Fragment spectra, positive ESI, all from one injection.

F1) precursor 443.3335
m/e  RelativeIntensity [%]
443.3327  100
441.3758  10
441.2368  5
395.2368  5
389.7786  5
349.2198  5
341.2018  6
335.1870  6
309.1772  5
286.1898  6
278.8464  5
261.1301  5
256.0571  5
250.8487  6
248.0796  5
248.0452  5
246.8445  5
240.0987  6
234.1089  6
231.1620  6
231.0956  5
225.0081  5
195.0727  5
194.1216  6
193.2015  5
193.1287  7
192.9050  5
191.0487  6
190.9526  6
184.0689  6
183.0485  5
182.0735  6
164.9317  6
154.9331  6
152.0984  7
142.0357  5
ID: No confident match or formula. Eluted at 10.1 min.

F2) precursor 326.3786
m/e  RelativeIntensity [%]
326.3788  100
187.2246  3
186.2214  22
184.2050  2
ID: Didecyl-dimethylammonium, CCCCCCCCCC[N+](C)(C)CCCCCCCCCC or a close isomer (C22H48N, [M]+). Likely class: Organonitrogen compounds. (p = 0.95). Eluted at 10.2 min.
Chance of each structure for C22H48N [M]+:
50% Didecyl-dimethylammonium, CCCCCCCCCC[N+](C)(C)CCCCCCCCCC
50% not listed
Annotated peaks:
326.3788 = C22H48N+ (precursor)
186.2214 = C12H28N+ (loss of C10H20)
184.2050 = C12H26N+ (loss of C10H22)

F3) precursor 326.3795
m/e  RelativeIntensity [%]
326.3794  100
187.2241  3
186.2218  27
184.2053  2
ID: Didecyl-dimethylammonium, CCCCCCCCCC[N+](C)(C)CCCCCCCCCC or a close isomer (C22H48N, [M]+). Likely class: Organonitrogen compounds. (p = 0.95). Eluted at 10.2 min.
Chance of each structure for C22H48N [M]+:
50% Didecyl-dimethylammonium, CCCCCCCCCC[N+](C)(C)CCCCCCCCCC
50% not listed
Annotated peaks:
326.3794 = C22H48N+ (precursor)
186.2218 = C12H28N+ (loss of C10H20)
184.2053 = C12H26N+ (loss of C10H22)

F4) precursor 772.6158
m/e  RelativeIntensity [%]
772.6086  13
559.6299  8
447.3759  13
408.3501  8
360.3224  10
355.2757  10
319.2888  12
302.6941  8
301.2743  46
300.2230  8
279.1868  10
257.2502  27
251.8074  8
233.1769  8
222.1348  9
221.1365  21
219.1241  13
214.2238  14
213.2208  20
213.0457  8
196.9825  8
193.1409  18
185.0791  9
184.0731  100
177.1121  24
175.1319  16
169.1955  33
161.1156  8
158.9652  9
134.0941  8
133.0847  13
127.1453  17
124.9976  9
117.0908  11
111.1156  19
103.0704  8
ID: [M+H]+ of PC O-36:2, C44H86NO7P (rule-based lipid annotation). Eluted at 11.6 min.
Annotated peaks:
301.2743 = C18H37O3+
213.2208 = C14H29O+
196.9825 = C4H6O7P+
184.0731 = C5H15NO4P+
175.1319 = C9H19O3+
169.1955 = C12H25+
161.1156 = C8H17O3+
117.0908 = C6H13O2+
111.1156 = C8H15+

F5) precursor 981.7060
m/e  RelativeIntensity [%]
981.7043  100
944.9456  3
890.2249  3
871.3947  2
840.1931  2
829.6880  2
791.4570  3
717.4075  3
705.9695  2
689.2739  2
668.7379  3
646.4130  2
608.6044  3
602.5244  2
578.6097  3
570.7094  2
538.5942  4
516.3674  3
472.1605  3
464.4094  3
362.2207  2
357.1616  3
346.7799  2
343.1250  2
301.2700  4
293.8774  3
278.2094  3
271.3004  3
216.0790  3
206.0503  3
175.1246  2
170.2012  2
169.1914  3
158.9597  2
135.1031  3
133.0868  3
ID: Unassigned. Eluted at 12.0 min.

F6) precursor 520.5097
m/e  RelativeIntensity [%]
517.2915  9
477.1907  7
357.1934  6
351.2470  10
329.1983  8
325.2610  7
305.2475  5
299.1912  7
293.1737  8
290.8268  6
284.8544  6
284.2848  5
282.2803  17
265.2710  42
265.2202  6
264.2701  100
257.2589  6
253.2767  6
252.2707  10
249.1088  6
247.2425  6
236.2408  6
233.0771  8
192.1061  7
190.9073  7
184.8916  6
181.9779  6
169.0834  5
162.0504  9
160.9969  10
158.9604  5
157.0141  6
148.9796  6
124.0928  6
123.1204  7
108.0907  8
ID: Cer 18:1;O2/16:0, C34H67NO3, [M+H-H2O]+; ceramide by its class-specific fragments. Eluted at 13.8 min.
Annotated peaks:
282.2803 = C18H36NO+
247.2425 = C18H31+

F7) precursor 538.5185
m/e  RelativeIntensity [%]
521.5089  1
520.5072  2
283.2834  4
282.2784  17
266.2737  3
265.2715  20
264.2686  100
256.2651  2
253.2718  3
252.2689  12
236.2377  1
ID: Head-group and chain ions give ceramide: Cer 18:1;O2/16:0, C34H67NO3, [M+H]+. Eluted at 13.8 min.
Annotated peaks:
282.2784 = C18H36NO+
264.2686 = C18H34N+
252.2689 = C17H34N+

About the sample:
Species: Homo sapiens
Acquired on: maXis
Material: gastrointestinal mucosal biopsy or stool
Method: aqueous extract, maXis
Title: Human dataset
Keywords: Human, Gastrointestinal tract
